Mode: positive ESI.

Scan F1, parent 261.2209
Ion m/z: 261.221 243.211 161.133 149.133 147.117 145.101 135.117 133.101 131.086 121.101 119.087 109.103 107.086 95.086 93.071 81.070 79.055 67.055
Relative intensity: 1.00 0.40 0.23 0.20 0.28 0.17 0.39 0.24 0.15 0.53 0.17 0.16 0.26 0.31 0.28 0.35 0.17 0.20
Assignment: The ion is C18H29O+. (p = 1.00). Eluted at 5.2 min.

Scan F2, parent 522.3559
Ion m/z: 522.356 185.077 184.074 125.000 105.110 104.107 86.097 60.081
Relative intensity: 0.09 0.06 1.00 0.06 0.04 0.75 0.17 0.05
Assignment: Lipid: LPC 18:1 (C26H52NO7P, [M+H]+). The chain is known only by its carbons and double bonds. Eluted at 5.3 min.

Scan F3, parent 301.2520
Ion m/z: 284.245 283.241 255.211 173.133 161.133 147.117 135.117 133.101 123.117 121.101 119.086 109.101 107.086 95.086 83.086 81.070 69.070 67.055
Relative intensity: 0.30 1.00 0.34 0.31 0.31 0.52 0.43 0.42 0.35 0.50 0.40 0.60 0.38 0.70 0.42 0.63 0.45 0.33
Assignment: Ion formula probably C21H33O+. (p = 0.80). Eluted at 5.3 min.

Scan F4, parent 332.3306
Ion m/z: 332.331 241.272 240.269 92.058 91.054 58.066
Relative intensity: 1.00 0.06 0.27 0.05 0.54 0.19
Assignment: Benzyl-dimethyl-tetradecylammonium, CCCCCCCCCCCCCC[N+](C)(C)Cc1ccccc1 or a close isomer (C23H42N, [M]+). (p = 0.97). Eluted at 5.3 min.
Chance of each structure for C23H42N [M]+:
  0.97 Benzyl-dimethyl-tetradecylammonium, CCCCCCCCCCCCCC[N+](C)(C)Cc1ccccc1
  0.03 other

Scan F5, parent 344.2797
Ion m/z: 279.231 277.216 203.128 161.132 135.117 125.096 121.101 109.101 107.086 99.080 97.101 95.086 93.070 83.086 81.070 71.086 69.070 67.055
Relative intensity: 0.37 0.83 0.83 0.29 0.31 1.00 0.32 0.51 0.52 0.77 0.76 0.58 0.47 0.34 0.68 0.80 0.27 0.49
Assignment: The ion is C19H38NO4+. Likely class: Fatty Acyls. (p = 0.97). Eluted at 5.3 min.

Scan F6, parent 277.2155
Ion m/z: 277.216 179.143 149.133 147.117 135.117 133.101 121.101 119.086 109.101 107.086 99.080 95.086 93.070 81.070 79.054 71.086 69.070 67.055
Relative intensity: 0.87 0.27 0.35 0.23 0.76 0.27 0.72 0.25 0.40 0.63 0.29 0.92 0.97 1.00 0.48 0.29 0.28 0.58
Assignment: The ion is C18H29O2+. (p = 1.00). Eluted at 5.3 min.

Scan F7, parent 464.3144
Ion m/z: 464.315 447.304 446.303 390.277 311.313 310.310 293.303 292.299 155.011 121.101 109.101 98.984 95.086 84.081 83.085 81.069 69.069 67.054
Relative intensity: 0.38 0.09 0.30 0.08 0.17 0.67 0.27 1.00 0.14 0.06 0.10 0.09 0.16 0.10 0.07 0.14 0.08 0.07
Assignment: C23H47NO6P+; most likely C23H46NO6P as [M+H]+. No structure assigned. (p = 0.96). Eluted at 5.3 min.
Chance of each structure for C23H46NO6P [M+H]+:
  0.13 CCCCCC=CCC=CCCCCCCCCNCCOP(=O)(O)OCC(O)CO (in silico)
  0.87 other

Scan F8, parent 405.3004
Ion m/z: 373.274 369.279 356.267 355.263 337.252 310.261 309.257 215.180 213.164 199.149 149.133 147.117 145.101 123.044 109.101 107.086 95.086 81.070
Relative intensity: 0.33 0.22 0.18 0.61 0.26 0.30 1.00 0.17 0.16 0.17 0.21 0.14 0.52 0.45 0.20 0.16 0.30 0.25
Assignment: Level 3: C25H40O4 | [M+H]+ | methyl (3alpha)-3-hydroxy-12-oxocholan-24-oate or isomer | COC(=O)CCC(C)C1CCC2C3CCC4CC(O)CCC4(C)C3CC(=O)C12C. Eluted at 5.3 min.

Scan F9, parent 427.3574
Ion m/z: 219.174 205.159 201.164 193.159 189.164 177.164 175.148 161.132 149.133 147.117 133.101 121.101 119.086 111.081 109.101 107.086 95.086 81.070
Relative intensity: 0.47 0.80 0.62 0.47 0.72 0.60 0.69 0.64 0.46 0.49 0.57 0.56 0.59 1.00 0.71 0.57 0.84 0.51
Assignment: The ion is C29H47O2+. (p = 1.00). Eluted at 5.3 min.

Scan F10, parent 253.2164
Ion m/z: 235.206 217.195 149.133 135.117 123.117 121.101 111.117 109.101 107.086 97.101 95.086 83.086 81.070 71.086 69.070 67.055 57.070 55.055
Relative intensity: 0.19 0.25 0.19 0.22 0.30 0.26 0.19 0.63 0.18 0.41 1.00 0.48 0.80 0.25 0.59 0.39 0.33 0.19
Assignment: The ion is C16H29O2+. Likely class: Fatty Acyls. (p = 1.00). Eluted at 5.4 min.

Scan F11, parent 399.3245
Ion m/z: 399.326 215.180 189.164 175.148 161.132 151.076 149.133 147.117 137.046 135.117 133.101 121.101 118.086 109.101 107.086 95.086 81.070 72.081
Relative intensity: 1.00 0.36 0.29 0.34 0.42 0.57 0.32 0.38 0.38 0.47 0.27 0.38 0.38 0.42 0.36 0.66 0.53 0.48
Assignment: The ion is C27H43O2+. (p = 0.95). Eluted at 5.4 min.
Chance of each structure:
  0.11 3-hydroxy-5-cholestenoic acid, CC(CCCC(C)C1CCC2C3CC=C4CC(O)CCC4(C)C3CCC12C)C(=O)O as [M+H-H2O]+
  0.08 3beta,7beta-Dihydroxy-5beta-cholestan-26-oic acid, CC(CCCC(C)C1CCC2C3C(O)CC4CC(O)CCC4(C)C3CCC12C)C(=O)O as [M+H-2H2O]+
  0.03 CC(CCC(O)C(C)C(=O)O)C1CCC2C3CCC4CC(O)CCC4(C)C3CCC12C as [M+H-2H2O]+
  0.78 other

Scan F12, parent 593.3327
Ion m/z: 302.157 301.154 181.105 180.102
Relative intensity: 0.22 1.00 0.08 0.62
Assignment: The ion is C33H45N4O6+. Likely class: Tetrapyrroles and derivatives. (p = 1.00). Eluted at 5.4 min.

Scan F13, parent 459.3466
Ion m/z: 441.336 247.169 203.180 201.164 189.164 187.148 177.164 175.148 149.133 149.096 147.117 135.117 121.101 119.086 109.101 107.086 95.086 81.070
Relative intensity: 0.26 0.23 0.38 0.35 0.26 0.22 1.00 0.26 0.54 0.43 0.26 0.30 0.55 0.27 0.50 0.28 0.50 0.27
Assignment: C29H47O4+; most likely C29H46O4 as [M+H]+. No structure assigned. Likely class: Prenol lipids. (p = 0.93). Eluted at 5.4 min.

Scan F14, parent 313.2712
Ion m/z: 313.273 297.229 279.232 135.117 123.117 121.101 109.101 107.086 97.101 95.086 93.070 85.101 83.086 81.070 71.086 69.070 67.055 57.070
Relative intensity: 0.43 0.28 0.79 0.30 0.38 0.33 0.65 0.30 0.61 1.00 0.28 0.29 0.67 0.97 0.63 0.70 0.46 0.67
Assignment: The ion is C19H37O3+. Likely class: Fatty Acyls. (p = 1.00). Eluted at 5.4 min.

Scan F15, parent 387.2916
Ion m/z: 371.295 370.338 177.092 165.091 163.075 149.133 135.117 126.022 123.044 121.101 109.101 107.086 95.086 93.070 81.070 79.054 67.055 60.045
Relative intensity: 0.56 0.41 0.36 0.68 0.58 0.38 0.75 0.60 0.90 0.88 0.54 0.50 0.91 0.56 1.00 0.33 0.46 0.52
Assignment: The ion is C25H39O3+. (p = 0.99). Eluted at 5.4 min.

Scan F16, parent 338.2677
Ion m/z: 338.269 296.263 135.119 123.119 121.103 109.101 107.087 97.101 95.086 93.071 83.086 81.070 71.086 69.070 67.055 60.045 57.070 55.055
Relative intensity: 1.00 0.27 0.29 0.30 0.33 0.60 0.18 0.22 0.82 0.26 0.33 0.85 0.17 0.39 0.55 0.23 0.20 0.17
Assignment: The ion is C20H36NO3+. (p = 1.00). Eluted at 5.5 min.

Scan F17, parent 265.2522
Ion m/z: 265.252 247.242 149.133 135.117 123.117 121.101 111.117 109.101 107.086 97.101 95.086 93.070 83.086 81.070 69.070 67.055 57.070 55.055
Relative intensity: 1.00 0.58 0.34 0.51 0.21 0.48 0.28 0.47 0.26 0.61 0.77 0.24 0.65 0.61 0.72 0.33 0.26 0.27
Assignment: The ion is C18H33O+. (p = 1.00). Eluted at 5.5 min.

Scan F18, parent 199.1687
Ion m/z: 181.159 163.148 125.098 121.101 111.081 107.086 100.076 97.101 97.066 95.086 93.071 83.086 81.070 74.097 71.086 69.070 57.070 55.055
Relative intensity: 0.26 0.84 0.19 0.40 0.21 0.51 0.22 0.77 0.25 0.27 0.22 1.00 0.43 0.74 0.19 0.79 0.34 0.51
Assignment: The ion is C12H23O2+. (p = 1.00). Eluted at 5.5 min.
Chance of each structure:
  0.30 5-Dodecanolide, CCCCCCCC1CCCC(=O)O1 as [M+H]+
  0.03 3-hydroxylauric acid, CCCCCCCCCC(O)CC(=O)O as [M+H-H2O]+
  0.67 other

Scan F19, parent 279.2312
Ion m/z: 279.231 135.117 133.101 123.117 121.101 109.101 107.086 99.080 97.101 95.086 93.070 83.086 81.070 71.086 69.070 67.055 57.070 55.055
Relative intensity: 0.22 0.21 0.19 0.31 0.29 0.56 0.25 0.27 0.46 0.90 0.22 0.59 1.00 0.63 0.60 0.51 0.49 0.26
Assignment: The ion is C18H31O2+. Likely class: Fatty Acyls. (p = 1.00). Eluted at 5.5 min.

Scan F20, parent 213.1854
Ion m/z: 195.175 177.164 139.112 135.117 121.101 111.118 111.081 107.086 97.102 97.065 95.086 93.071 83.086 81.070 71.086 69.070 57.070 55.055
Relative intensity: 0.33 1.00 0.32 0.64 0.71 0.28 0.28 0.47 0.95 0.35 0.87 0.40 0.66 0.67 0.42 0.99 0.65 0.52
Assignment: The ion is C13H25O2+. (p = 1.00). Eluted at 5.5 min.
Chance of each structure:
  0.04 13-Hydroxytridecanoic acid, O=C(O)CCCCCCCCCCCCO as [M+H-H2O]+
  0.04 delta-Tridecalactone, CCCCCCCCC1CCCC(=O)O1 as [M+H]+
  0.03 8-hydroxytridecanoic acid, CCCCCC(O)CCCCCCC(=O)O as [M+H-H2O]+
  0.89 other

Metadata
Species: Mus musculus
MS platform: Q-Exactive
Preparation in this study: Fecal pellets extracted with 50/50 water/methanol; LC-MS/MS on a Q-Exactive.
Treatment: intermittent hypoxia (IHH)
Latitude and longitude as deposited: 32.84 N, 117.26 W
Genotype: LDLR knockout
Material: feces
Medium: high-fat diet
Dose: 6 weeks
Extract: 50/50 water/methanol
Setting: In chamber
Cage: 6
Time: collection 1
Title: Mouse Fecal Metabolites
